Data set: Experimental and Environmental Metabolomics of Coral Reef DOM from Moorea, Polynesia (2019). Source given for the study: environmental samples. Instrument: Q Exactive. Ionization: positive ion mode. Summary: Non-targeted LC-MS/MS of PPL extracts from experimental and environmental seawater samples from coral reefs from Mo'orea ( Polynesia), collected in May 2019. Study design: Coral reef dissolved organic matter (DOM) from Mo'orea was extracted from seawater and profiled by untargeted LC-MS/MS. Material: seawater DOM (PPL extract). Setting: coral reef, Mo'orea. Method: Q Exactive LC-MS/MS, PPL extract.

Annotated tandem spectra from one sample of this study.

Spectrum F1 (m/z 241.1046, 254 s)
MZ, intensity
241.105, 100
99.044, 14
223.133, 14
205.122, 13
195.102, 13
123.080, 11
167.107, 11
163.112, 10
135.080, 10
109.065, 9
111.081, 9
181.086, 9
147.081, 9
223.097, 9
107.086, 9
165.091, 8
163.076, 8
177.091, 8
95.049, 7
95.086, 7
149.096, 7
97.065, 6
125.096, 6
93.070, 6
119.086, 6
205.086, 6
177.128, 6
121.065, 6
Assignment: Ion C10H18NaO5+, likely [M+Na]+ of C10H18O5; structure open. Another ion of the same compound would help confirm this.
Peak formulas, by exact mass: 241.105: C10H18NaO5+ precursor; 181.086: C10H13O3+ loss of H5NaO2; 167.107: C10H15O2+ loss of H3NaO3; 165.091: C10H13O2+ loss of H5NaO3; 163.076: C10H11O2+ loss of H7NaO3; 149.096: C10H13O+ loss of H5NaO4; 147.081: C10H11O+ loss of H7NaO4; 135.080: C9H11O+; 125.096: C8H13O+; 121.065: C8H9O+; 119.086: C9H11+; 111.081: C7H11O+; 109.065: C7H9O+; 107.086: C8H11+; 99.044: C5H7O2+; 97.065: C6H9O+; 95.086: C7H11+; 95.049: C6H7O+; 93.070: C7H9+

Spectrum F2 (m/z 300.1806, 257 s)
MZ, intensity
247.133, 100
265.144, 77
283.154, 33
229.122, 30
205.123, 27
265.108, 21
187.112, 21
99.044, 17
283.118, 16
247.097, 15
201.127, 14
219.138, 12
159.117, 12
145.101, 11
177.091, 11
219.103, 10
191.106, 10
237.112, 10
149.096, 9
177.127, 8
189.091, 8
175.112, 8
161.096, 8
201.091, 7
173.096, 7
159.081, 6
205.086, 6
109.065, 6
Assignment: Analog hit: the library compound | C=C1C(=O)OC2C1CCC(C)C1(CCC(=O)O1)C2(C)O | [M+NH4]+ | delta +2.0157 | +H2. Formula C15H22O5, [M+NH4]+. The formula is firmer than the structure.
Peak formulas, by exact mass: 283.154: C15H23O5+ loss of NH3; 265.144: C15H21O4+ loss of H2O + NH3; 247.133: C15H19O3+ loss of 2 H2O + NH3; 229.122: C15H17O2+ loss of H9NO3; 219.138: C14H19O2+ loss of CH7NO3; 205.123: C13H17O2+ loss of C2H9NO3; 201.127: C14H17O+ loss of CH9NO4; 201.091: C13H13O2+ loss of C2H13NO3; 191.106: C12H15O2+; 189.091: C12H13O2+; 187.112: C13H15O+; 177.127: C12H17O+; 175.112: C12H15O+; 173.096: C12H13O+; 161.096: C11H13O+; 159.117: C12H15+; 159.081: C11H11O+; 149.096: C10H13O+; 145.101: C11H13+; 109.065: C7H9O+; 99.044: C5H7O2+

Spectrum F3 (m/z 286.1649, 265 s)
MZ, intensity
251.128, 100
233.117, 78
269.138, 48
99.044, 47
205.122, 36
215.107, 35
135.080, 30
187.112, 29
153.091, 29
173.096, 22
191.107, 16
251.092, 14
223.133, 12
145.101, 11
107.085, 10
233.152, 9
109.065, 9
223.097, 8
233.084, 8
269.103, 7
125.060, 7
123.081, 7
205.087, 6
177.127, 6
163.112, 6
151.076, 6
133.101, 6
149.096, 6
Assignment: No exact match. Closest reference: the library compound, C=C1C(=O)OC2C1CCC(C)C1(CCC(=O)O1)C2(C)O ([M+NH4]+ 298.1649), shifted by -12.0000 (-C). So [M+NH4]+ of C14H20O5. Treat the relationship as a lead only.
Peak formulas, by exact mass: 269.138: C14H21O5+ loss of NH3; 251.128: C14H19O4+ loss of H2O + NH3; 233.117: C14H17O3+ loss of 2 H2O + NH3; 223.133: C13H19O3+ loss of CH5NO2; 215.107: C14H15O2+ loss of H9NO3; 205.122: C13H17O2+ loss of CH7NO3; 191.107: C12H15O2+ loss of C2H9NO3; 187.112: C13H15O+ loss of CH9NO4; 177.127: C12H17O+; 173.096: C12H13O+; 163.112: C11H15O+; 153.091: C9H13O2+; 149.096: C10H13O+; 145.101: C11H13+; 135.080: C9H11O+; 133.101: C10H13+; 125.060: C7H9O2+; 107.085: C8H11+; 99.044: C5H7O2+

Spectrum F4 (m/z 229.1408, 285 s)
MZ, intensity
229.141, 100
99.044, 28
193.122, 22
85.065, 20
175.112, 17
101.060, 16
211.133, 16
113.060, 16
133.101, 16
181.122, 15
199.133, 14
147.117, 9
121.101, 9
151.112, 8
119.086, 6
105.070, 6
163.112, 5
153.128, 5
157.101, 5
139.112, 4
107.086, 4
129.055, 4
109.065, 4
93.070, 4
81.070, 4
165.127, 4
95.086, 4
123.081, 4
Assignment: Ion C10H22NaO4+, likely [M+Na]+ of C10H22O4; structure open. Class: Organooxygen compounds. Another ion of the same compound would help confirm this.
Peak formulas, by exact mass: 229.141: C10H22NaO4+ precursor; 153.128: C10H17O+ loss of H5NaO3; 151.112: C10H15O+ loss of H7NaO3; 139.112: C9H15O+ loss of CH7NaO3; 133.101: C10H13+ loss of H9NaO4; 119.086: C9H11+; 113.060: C6H9O2+; 109.065: C7H9O+; 107.086: C8H11+; 105.070: C8H9+; 101.060: C5H9O2+; 99.044: C5H7O2+; 95.086: C7H11+; 93.070: C7H9+; 85.065: C5H9O+; 81.070: C6H9+

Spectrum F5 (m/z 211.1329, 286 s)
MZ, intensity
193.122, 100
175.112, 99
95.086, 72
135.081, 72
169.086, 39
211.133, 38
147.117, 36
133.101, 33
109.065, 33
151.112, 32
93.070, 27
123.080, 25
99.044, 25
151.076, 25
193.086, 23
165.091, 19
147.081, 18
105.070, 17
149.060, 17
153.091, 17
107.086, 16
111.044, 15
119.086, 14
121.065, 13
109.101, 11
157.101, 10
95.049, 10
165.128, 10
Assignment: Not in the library, but it fragments like Methyl jasmonate (CCC=CCC1C(=O)CCC1CC(=O)OC) offset by -14.0157 = -CH2. Formula C12H18O3, [M+H]+. The formula is firmer than the structure.
Peak formulas, by exact mass: 211.133: C12H19O3+ precursor; 193.122: C12H17O2+ loss of H2O; 175.112: C12H15O+ loss of 2 H2O; 169.086: C9H13O3+ loss of C3H6; 165.128: C11H17O+ loss of CH2O2; 165.091: C10H13O2+ loss of C2H6O; 151.112: C10H15O+ loss of C2H4O2; 151.076: C9H11O2+ loss of C3H8O; 147.117: C11H15+ loss of CH2O2 + H2O; 135.081: C9H11O+ loss of C3H8O2; 133.101: C10H13+ loss of C2H6O3; 119.086: C9H11+ loss of C3H8O3; 109.101: C8H13+; 109.065: C7H9O+; 107.086: C8H11+; 105.070: C8H9+; 95.086: C7H11+; 95.049: C6H7O+; 93.070: C7H9+

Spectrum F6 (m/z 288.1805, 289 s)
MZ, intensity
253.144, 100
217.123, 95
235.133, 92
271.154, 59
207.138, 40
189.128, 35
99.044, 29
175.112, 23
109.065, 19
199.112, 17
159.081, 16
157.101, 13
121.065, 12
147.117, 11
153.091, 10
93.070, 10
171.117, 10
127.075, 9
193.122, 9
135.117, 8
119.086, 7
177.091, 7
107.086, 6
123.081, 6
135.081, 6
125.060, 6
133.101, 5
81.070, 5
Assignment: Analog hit: a known compound | NC(CCCCCC(=O)O)CCCCC(=O)O | [M+H]+ | delta +42.0106 | +C2H2O. Likely C14H25NO5, observed as [M+H]+. The formula is firmer than the structure.
Peak formulas, by exact mass: 271.154: C14H23O5+ loss of NH3; 253.144: C14H21O4+ loss of H2O + NH3; 235.133: C14H19O3+ loss of 2 H2O + NH3; 217.123: C14H17O2+ loss of H9NO3; 207.138: C13H19O2+ loss of CH7NO3; 199.112: C14H15O+ loss of H11NO4; 193.122: C12H17O2+ loss of C2H9NO3; 189.128: C13H17O+ loss of CH9NO4; 175.112: C12H15O+; 157.101: C12H13+; 147.117: C11H15+; 135.081: C9H11O+; 133.101: C10H13+; 127.075: C7H11O2+; 125.060: C7H9O2+; 121.065: C8H9O+; 119.086: C9H11+; 109.065: C7H9O+; 107.086: C8H11+; 93.070: C7H9+; 81.070: C6H9+

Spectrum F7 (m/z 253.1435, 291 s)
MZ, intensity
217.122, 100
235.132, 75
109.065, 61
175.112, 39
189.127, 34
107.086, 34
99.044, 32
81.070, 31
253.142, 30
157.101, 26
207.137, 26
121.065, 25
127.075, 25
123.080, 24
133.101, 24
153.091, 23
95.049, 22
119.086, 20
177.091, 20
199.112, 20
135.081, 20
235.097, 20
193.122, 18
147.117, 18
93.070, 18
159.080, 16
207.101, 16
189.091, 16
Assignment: Level 3: related to the [M+H-H2O]+ ion of artemisinin, CC1CCC2C(C)C(=O)OC3OC4(C)CCC1C32OO4, with -C (-12.0000 Da). That gives C14H21O4+. The link is tentative. May be an in-source fragment of F6.
Peak formulas, by exact mass: 253.142: C14H21O4+ precursor; 235.132: C14H19O3+ loss of H2O; 217.122: C14H17O2+ loss of 2 H2O; 207.137: C13H19O2+ loss of CH2O2; 207.101: C12H15O3+ loss of C2H6O; 199.112: C14H15O+ loss of 3 H2O; 193.122: C12H17O2+ loss of C2H4O2; 189.127: C13H17O+ loss of CH2O2 + H2O; 189.091: C12H13O2+ loss of C2H8O2; 177.091: C11H13O2+ loss of C3H8O2; 175.112: C12H15O+ loss of C2H6O3; 159.080: C11H11O+ loss of C3H10O3; 153.091: C9H13O2+; 147.117: C11H15+; 135.081: C9H11O+; 133.101: C10H13+; 121.065: C8H9O+; 119.086: C9H11+; 109.065: C7H9O+; 107.086: C8H11+; 99.044: C5H7O2+; 95.049: C6H7O+; 93.070: C7H9+; 81.070: C6H9+

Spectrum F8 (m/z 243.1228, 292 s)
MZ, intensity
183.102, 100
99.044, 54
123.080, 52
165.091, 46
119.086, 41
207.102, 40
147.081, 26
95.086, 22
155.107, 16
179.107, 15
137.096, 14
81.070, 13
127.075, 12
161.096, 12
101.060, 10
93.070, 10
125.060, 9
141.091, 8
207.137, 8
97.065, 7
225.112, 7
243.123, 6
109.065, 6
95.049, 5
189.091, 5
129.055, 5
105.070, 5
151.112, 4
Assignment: Ion C12H19O5+, likely [M+H]+ of C12H18O5; structure open.
Peak formulas, by exact mass: 243.123: C12H19O5+ precursor; 225.112: C12H17O4+ loss of H2O; 207.102: C12H15O3+ loss of 2 H2O; 189.091: C12H13O2+ loss of 3 H2O; 183.102: C10H15O3+ loss of C2H4O2; 179.107: C11H15O2+ loss of CH2O2 + H2O; 165.091: C10H13O2+ loss of C2H6O3; 161.096: C11H13O+ loss of CH6O4; 155.107: C9H15O2+ loss of C3H4O3; 151.112: C10H15O+ loss of C2H4O4; 147.081: C10H11O+ loss of C2H8O4; 141.091: C8H13O2+; 137.096: C9H13O+; 129.055: C6H9O3+; 127.075: C7H11O2+; 125.060: C7H9O2+; 119.086: C9H11+; 109.065: C7H9O+; 105.070: C8H9+; 101.060: C5H9O2+; 99.044: C5H7O2+; 97.065: C6H9O+; 95.086: C7H11+; 95.049: C6H7O+; 93.070: C7H9+; 81.070: C6H9+
